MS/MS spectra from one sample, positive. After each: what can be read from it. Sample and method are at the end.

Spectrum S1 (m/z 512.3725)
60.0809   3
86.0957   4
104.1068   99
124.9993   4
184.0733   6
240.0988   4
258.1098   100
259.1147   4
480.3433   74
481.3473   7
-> Ion C25H55NO7P+, likely [M+H]+ of C25H54NO7P; structure open. (p = 0.99).
Peak assignments: 104.1068 C5H14NO+; 184.0733 C5H15NO4P+; 258.1098 C8H21NO6P+; 480.3433 C24H51NO6P+ loss of CH4O
Structure candidates for C25H54NO7P [M+H]+, most likely first: 0.23 1-O-(2-methoxyhexadecyl)-glycerol-3-phosphocholine, CCCCCCCCCCCCCCC(COCC(O)COP(=O)([O-])OCC[N+](C)(C)C)OC; 0.13 CCCCCCCCCCCCCCCC(OC)OCC(O)COP(=O)([O-])OCC[N+](C)(C)C (in silico); 0.64 other

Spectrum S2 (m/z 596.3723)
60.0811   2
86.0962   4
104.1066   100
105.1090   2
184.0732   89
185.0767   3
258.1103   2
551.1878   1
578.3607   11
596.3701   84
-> [M+H]+ of LPC 24:6, C32H54NO7P (rule-based lipid annotation). The chain is known only by its carbons and double bonds.
Peak assignments: 86.0962 C5H12N+; 104.1066 C5H14NO+; 184.0732 C5H15NO4P+; 578.3607 C32H53NO6P+ loss of H2O; 596.3701 C32H55NO7P+ (precursor)

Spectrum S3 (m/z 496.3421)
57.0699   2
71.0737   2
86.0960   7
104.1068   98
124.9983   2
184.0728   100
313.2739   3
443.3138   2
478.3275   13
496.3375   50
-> [M+H]+ of LPC 16:0, C24H50NO7P; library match, given at the level the spectrum supports.
Peak assignments: 86.0960 C5H12N+; 104.1068 C5H14NO+; 184.0728 C5H15NO4P+; 313.2739 C19H37O3+; 478.3275 C24H49NO6P+ loss of H2O; 496.3375 C24H51NO7P+ (precursor)

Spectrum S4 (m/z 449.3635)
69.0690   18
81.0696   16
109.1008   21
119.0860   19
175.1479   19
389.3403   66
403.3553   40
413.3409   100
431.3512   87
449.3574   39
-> Ion formula probably C28H49O4+. (p = 0.87).
Peak assignments: 69.0690 C5H9+; 81.0696 C6H9+; 109.1008 C8H13+; 119.0860 C9H11+; 175.1479 C13H19+; 389.3403 C26H45O2+ loss of C2H4O2; 403.3553 C27H47O2+ loss of CH2O2; 413.3409 C28H45O2+ loss of 2 H2O; 431.3512 C28H47O3+ loss of H2O; 449.3574 C28H49O4+ (precursor)

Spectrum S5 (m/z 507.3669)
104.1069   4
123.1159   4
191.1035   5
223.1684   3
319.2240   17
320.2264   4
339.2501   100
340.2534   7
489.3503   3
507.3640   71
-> Unassigned.

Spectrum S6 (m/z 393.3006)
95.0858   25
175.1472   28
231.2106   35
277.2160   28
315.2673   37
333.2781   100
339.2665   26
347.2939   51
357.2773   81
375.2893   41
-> The ion is C24H41O4+. (p = 0.99).
Peak assignments: 95.0858 C7H11+; 175.1472 C13H19+; 231.2106 C17H27+; 277.2160 C18H29O2+; 315.2673 C22H35O+ loss of C2H6O3; 333.2781 C22H37O2+ loss of C2H4O2; 347.2939 C23H39O2+ loss of CH2O2; 357.2773 C24H37O2+ loss of 2 H2O; 375.2893 C24H39O3+ loss of H2O

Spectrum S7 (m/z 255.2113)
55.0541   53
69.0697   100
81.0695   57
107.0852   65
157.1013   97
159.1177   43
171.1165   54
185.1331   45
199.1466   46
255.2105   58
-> The ion is C19H27+. (p = 0.99).
Peak assignments: 55.0541 C4H7+; 69.0697 C5H9+; 81.0695 C6H9+; 107.0852 C8H11+; 157.1013 C12H13+ loss of C7H14; 171.1165 C13H15+ loss of C6H12; 185.1331 C14H17+ loss of C5H10; 255.2105 C19H27+ (precursor)

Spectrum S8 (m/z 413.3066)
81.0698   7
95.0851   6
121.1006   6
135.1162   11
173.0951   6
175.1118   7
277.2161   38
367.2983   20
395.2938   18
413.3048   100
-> Ion C27H41O3+, likely [M+H]+ of C27H40O3; structure open. (p = 0.93).
Peak assignments: 81.0698 C6H9+; 95.0851 C7H11+; 121.1006 C9H13+; 135.1162 C10H15+; 173.0951 C12H13O+; 175.1118 C12H15O+; 277.2161 C18H29O2+; 367.2983 C26H39O+ loss of CH2O2; 395.2938 C27H39O2+ loss of H2O; 413.3048 C27H41O3+ (precursor)
Structure candidates for C27H40O3 [M+H]+, most likely first: 0.15 CC(CCCC(C)C1CCC2C3C=CC4=CC(=O)CCC4(C)C3CCC12C)C(=O)O (in silico); 0.04 COC(=O)CCCCC(C)C1CCC2C3C=CC4=CC(=O)CCC4(C)C3CCC12C; 0.81 other

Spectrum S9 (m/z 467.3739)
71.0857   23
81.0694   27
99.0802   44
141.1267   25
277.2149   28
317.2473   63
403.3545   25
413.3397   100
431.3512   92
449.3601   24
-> The ion is C28H51O5+. (p = 0.95).
Peak assignments: 71.0857 C5H11+; 81.0694 C6H9+; 99.0802 C6H11O+; 141.1267 C9H17O+; 277.2149 C18H29O2+; 413.3397 C28H45O2+ loss of 3 H2O; 431.3512 C28H47O3+ loss of 2 H2O

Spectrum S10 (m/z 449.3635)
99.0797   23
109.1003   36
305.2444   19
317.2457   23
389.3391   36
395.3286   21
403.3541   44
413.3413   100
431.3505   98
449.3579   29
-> The ion is C28H49O4+. (p = 1.00).
Peak assignments: 99.0797 C6H11O+; 109.1003 C8H13+; 413.3413 C28H45O2+ loss of 2 H2O; 431.3505 C28H47O3+ loss of H2O; 449.3579 C28H49O4+ (precursor)
Structure candidates for C28H48O4 [M+H]+, most likely first: 0.17 Typhasterol, CC(C)C(C)C(O)C(O)C(C)C1CCC2C3CC(=O)C4CC(O)CCC4(C)C3CCC12C; 0.83 other

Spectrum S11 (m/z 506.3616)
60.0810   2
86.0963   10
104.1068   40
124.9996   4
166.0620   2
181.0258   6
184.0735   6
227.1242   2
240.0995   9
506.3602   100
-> Lipid LPC O-18:2 (C26H52NO6P, [M+H]+); chains and positions are not fixed. (p = 0.92).
Peak assignments: 86.0963 C5H12N+; 104.1068 C5H14NO+; 124.9996 C2H6O4P+; 166.0620 C5H13NO3P+; 181.0258 C5H10O5P+; 184.0735 C5H15NO4P+; 240.0995 C8H19NO5P+; 506.3602 C26H53NO6P+ (precursor)

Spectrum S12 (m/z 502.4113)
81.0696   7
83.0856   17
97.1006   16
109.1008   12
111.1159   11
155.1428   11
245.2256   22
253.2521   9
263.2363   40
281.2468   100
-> Ion C28H56NO6+, likely [M+NH4]+ of C28H52O6; structure open. (p = 0.91).
Peak assignments: 81.0696 C6H9+; 83.0856 C6H11+; 97.1006 C7H13+; 109.1008 C8H13+; 111.1159 C8H15+; 155.1428 C10H19O+; 245.2256 C18H29+; 253.2521 C17H33O+; 263.2363 C18H31O+; 281.2468 C18H33O2+

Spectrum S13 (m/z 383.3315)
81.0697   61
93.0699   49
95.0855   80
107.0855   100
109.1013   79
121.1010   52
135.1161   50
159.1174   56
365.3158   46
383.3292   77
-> The ion is C27H43O+. (p = 1.00).
Peak assignments: 81.0697 C6H9+; 93.0699 C7H9+; 95.0855 C7H11+; 107.0855 C8H11+; 109.1013 C8H13+; 121.1010 C9H13+; 135.1161 C10H15+; 159.1174 C12H15+; 383.3292 C27H43O+ (precursor)

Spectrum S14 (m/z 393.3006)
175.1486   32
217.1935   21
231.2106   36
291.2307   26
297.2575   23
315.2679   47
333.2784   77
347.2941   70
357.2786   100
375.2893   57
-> The ion is C24H41O4+. (p = 0.99).
Peak assignments: 175.1486 C13H19+; 231.2106 C17H27+; 291.2307 C19H31O2+; 297.2575 C22H33+ loss of C2H8O4; 315.2679 C22H35O+ loss of C2H6O3; 333.2784 C22H37O2+ loss of C2H4O2; 347.2941 C23H39O2+ loss of CH2O2; 357.2786 C24H37O2+ loss of 2 H2O; 375.2893 C24H39O3+ loss of H2O

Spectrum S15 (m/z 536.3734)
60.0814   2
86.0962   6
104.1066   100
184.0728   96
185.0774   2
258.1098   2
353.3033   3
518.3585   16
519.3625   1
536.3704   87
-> Level 3: LPC 19:1 | C27H54NO7P | [M+H]+.
Peak assignments: 86.0962 C5H12N+; 104.1066 C5H14NO+; 184.0728 C5H15NO4P+; 518.3585 C27H53NO6P+ loss of H2O; 536.3704 C27H55NO7P+ (precursor)

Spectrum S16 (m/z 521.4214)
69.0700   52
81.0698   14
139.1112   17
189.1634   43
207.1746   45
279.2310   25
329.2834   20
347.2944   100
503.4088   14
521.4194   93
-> Ion formula probably C32H57O5+. (p = 0.88).
Peak assignments: 69.0700 C5H9+; 81.0698 C6H9+; 139.1112 C9H15O+; 189.1634 C14H21+; 207.1746 C14H23O+; 279.2310 C18H31O2+; 329.2834 C23H37O+; 347.2944 C23H39O2+; 503.4088 C32H55O4+ loss of H2O; 521.4194 C32H57O5+ (precursor)

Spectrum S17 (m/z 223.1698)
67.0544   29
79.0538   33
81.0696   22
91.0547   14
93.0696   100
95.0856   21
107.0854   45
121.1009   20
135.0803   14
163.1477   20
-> The ion is C14H23O2+. (p = 1.00).
Peak assignments: 67.0544 C5H7+; 79.0538 C6H7+; 81.0696 C6H9+; 91.0547 C7H7+; 93.0696 C7H9+; 95.0856 C7H11+; 107.0854 C8H11+; 121.1009 C9H13+; 135.0803 C9H11O+ loss of C5H12O; 163.1477 C12H19+ loss of C2H4O2

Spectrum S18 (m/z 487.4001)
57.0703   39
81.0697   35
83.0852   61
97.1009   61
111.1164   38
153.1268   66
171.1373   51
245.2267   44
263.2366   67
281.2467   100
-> Ion C28H55O6+, likely [M+H]+ of C28H54O6; structure open. Class: Fatty Acyls. (p = 0.98).
Peak assignments: 57.0703 C4H9+; 81.0697 C6H9+; 83.0852 C6H11+; 97.1009 C7H13+; 111.1164 C8H15+; 153.1268 C10H17O+; 171.1373 C10H19O2+; 245.2267 C18H29+; 263.2366 C18H31O+; 281.2467 C18H33O2+
Structure candidates for C28H54O6 [M+H]+, most likely first: 0.14 CCCCCCCCC(O)C(CCCCCCCC(=O)O)OC(=O)CC(C)CCCC(C)(C)O; 0.08 CCCCCCCCC(OC(=O)CC(C)CCCC(C)(C)O)C(O)CCCCCCCC(=O)O; 0.78 other

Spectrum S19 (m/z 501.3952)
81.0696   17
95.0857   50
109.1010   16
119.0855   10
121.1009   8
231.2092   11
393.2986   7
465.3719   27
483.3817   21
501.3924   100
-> The ion is C32H53O4+. (p = 0.97).
Peak assignments: 81.0696 C6H9+; 95.0857 C7H11+; 109.1010 C8H13+; 119.0855 C9H11+; 121.1009 C9H13+; 393.2986 C24H41O4+; 465.3719 C32H49O2+ loss of 2 H2O; 483.3817 C32H51O3+ loss of H2O; 501.3924 C32H53O4+ (precursor)

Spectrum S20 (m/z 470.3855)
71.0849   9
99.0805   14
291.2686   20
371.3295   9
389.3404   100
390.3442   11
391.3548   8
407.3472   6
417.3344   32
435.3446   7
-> Ion C27H52NO5+, likely [M+NH4]+ of C27H48O5; structure open. (p = 0.92).
Peak assignments: 71.0849 C5H11+; 99.0805 C6H11O+; 291.2686 C20H35O+; 371.3295 C26H43O+ loss of CH9NO4; 389.3404 C26H45O2+ loss of CH7NO3

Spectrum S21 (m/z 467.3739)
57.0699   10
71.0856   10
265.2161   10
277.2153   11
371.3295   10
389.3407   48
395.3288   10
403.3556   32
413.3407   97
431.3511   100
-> The ion is C28H51O5+. (p = 0.99).
Peak assignments: 57.0699 C4H9+; 71.0856 C5H11+; 265.2161 C17H29O2+; 277.2153 C18H29O2+; 371.3295 C26H43O+ loss of C2H8O4; 389.3407 C26H45O2+ loss of C2H6O3; 403.3556 C27H47O2+ loss of CH2O2 + H2O; 413.3407 C28H45O2+ loss of 3 H2O; 431.3511 C28H47O3+ loss of 2 H2O

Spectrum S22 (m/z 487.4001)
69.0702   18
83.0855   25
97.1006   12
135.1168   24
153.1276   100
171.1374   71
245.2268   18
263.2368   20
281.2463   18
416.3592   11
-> Ion C28H55O6+, likely [M+H]+ of C28H54O6; structure open. (p = 0.95).
Peak assignments: 69.0702 C5H9+; 83.0855 C6H11+; 97.1006 C7H13+; 135.1168 C10H15+; 153.1276 C10H17O+; 171.1374 C10H19O2+; 245.2268 C18H29+; 263.2368 C18H31O+; 281.2463 C18H33O2+
Structure candidates for C28H54O6 [M+H]+, most likely first: 0.14 CCCCCCCCC(O)C(CCCCCCCC(=O)O)OC(=O)CC(C)CCCC(C)(C)O; 0.08 CCCCCCCCC(OC(=O)CC(C)CCCC(C)(C)O)C(O)CCCCCCCC(=O)O; 0.78 other

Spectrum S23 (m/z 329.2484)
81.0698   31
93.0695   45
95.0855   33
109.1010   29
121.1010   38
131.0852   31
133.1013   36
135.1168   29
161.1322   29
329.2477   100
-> The ion is C22H33O2+. (p = 1.00).
Peak assignments: 81.0698 C6H9+; 93.0695 C7H9+; 95.0855 C7H11+; 109.1010 C8H13+; 121.1010 C9H13+; 131.0852 C10H11+; 133.1013 C10H13+; 135.1168 C10H15+; 161.1322 C12H17+; 329.2477 C22H33O2+ (precursor)

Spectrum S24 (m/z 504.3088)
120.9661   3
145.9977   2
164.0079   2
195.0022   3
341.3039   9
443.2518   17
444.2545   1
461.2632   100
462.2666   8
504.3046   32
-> Lipid LPE 18:0 (C23H48NO7P, [M+Na]+); chains and positions are not fixed. (p = 0.96).
Peak assignments: 341.3039 C21H41O3+; 443.2518 C21H41NaO6P+ loss of C2H7NO; 461.2632 C21H43NaO7P+ loss of C2H5N; 504.3046 C23H48NNaO7P+ (precursor)

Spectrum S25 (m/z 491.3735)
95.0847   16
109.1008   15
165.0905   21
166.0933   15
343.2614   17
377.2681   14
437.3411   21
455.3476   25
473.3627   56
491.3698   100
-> The ion is C30H51O5+. (p = 0.96).
Peak assignments: 95.0847 C7H11+; 109.1008 C8H13+; 165.0905 C10H13O2+; 377.2681 C23H37O4+; 437.3411 C30H45O2+ loss of 3 H2O; 473.3627 C30H49O4+ loss of H2O; 491.3698 C30H51O5+ (precursor)

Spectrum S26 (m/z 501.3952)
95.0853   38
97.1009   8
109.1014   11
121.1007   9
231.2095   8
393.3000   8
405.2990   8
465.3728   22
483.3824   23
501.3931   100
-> The ion is C32H53O4+. (p = 0.97).
Peak assignments: 95.0853 C7H11+; 97.1009 C7H13+; 109.1014 C8H13+; 121.1007 C9H13+; 231.2095 C17H27+; 393.3000 C24H41O4+; 405.2990 C25H41O4+ loss of C7H12; 465.3728 C32H49O2+ loss of 2 H2O; 483.3824 C32H51O3+ loss of H2O; 501.3931 C32H53O4+ (precursor)

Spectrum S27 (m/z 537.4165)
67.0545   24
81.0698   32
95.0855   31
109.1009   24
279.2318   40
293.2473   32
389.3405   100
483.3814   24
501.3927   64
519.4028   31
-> Ion C32H57O6+, likely [M+H]+ of C32H56O6; structure open. (p = 0.86).
Peak assignments: 67.0545 C5H7+; 81.0698 C6H9+; 95.0855 C7H11+; 109.1009 C8H13+; 279.2318 C18H31O2+; 293.2473 C19H33O2+; 389.3405 C26H45O2+; 483.3814 C32H51O3+ loss of 3 H2O; 501.3927 C32H53O4+ loss of 2 H2O; 519.4028 C32H55O5+ loss of H2O

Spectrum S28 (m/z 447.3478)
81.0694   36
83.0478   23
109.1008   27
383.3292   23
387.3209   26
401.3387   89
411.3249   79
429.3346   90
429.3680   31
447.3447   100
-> The ion is C28H47O4+. (p = 0.99).
Peak assignments: 81.0694 C6H9+; 109.1008 C8H13+; 383.3292 C27H43O+ loss of CH2O2 + H2O; 411.3249 C28H43O2+ loss of 2 H2O; 429.3346 C28H45O3+ loss of H2O; 447.3447 C28H47O4+ (precursor)
Structure candidates for C28H46O4 [M+H]+, most likely first: 0.15 3,5,9-Trihydroxyergost-7-en-6-one, CC(C)C(C)CCC(C)C1CCC2C3=CC(=O)C4(O)CC(O)CCC4(C)C3(O)CCC21C; 0.04 Stoloniferone N, CC(C)C(C)CCC(C)C1CCC2C3CC4OC45CC(O)CC(=O)C5(C)C3C(O)CC12C; 0.81 other

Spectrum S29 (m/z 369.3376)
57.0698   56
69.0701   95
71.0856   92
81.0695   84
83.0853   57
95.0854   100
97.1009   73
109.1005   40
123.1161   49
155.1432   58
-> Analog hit: MG 22:0 | [M+H-H2O]+ | delta -28.0313 | -C2H4. Ion formula C23H45O3+. Treat the relationship as a lead only.
Peak assignments: 57.0698 C4H9+; 69.0701 C5H9+; 71.0856 C5H11+; 81.0695 C6H9+; 83.0853 C6H11+; 95.0854 C7H11+; 97.1009 C7H13+; 109.1005 C8H13+; 123.1161 C9H15+

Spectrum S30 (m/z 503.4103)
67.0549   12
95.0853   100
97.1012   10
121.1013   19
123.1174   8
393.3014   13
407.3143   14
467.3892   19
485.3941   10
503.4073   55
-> The ion is C32H55O4+. (p = 0.98).
Peak assignments: 67.0549 C5H7+; 95.0853 C7H11+; 97.1012 C7H13+; 121.1013 C9H13+; 123.1174 C9H15+; 407.3143 C25H43O4+ loss of C7H12; 503.4073 C32H55O4+ (precursor)

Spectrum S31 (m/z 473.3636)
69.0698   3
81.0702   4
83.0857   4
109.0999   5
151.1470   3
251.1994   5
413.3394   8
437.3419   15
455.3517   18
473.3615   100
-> The ion is C30H49O4+. (p = 0.98).
Peak assignments: 69.0698 C5H9+; 81.0702 C6H9+; 83.0857 C6H11+; 151.1470 C11H19+; 251.1994 C16H27O2+; 437.3419 C30H45O2+ loss of 2 H2O; 455.3517 C30H47O3+ loss of H2O; 473.3615 C30H49O4+ (precursor)

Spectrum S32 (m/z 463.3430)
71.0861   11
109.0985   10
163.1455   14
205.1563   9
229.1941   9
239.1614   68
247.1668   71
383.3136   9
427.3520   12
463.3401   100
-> Unassigned.

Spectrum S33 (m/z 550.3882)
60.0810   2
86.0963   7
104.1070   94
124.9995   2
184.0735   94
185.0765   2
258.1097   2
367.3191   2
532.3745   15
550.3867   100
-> LPC 20:1, C28H56NO7P, [M+H]+; lysophosphatidylcholine by its class-specific fragments.
Peak assignments: 86.0963 C5H12N+; 104.1070 C5H14NO+; 184.0735 C5H15NO4P+; 532.3745 C28H55NO6P+ loss of H2O; 550.3867 C28H57NO7P+ (precursor)

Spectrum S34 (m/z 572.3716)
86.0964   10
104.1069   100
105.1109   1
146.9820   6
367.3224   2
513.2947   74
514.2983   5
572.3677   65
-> Ion C28H56NNaO7P+, likely [M+Na]+ of C28H56NO7P; structure open. Class: Glycerophospholipids. (p = 0.99).
Peak assignments: 86.0964 C5H12N+; 104.1069 C5H14NO+; 146.9820 C2H5NaO4P+; 513.2947 C25H47NaO7P+ loss of C3H9N; 572.3677 C28H56NNaO7P+ (precursor)

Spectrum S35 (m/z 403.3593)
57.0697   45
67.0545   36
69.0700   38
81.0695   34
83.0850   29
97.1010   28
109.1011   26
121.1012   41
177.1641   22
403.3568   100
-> The ion is C27H47O2+. (p = 1.00).
Peak assignments: 57.0697 C4H9+; 67.0545 C5H7+; 69.0700 C5H9+; 81.0695 C6H9+; 83.0850 C6H11+; 97.1010 C7H13+; 109.1011 C8H13+; 121.1012 C9H13+; 177.1641 C13H21+; 403.3568 C27H47O2+ (precursor)

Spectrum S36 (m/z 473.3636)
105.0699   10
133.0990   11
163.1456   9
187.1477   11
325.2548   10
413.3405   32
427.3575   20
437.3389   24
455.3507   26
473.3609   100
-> The ion is C30H49O4+. (p = 0.99).
Peak assignments: 105.0699 C8H9+; 187.1477 C14H19+; 413.3405 C28H45O2+ loss of C2H4O2; 427.3575 C29H47O2+ loss of CH2O2; 455.3507 C30H47O3+ loss of H2O; 473.3609 C30H49O4+ (precursor)

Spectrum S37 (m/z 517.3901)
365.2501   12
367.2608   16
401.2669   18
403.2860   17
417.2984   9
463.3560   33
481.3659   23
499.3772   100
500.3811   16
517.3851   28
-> The ion is best explained as C32H53O5+.
Peak assignments: 401.2669 C25H37O4+; 417.2984 C26H41O4+; 463.3560 C32H47O2+ loss of 3 H2O; 481.3659 C32H49O3+ loss of 2 H2O; 499.3772 C32H51O4+ loss of H2O; 517.3851 C32H53O5+ (precursor)

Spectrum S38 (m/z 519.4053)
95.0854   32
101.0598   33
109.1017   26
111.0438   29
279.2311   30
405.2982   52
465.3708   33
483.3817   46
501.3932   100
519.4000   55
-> Not annotated.

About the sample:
Species: Homo sapiens
Acquired on: 6545 Q-TOF LC/MS
Study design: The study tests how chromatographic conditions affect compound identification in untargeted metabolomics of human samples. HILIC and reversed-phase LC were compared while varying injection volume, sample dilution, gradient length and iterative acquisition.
Dose: 15 uL injection
Study: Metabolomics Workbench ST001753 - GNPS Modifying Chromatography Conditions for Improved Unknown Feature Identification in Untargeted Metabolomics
Tags: GNPS
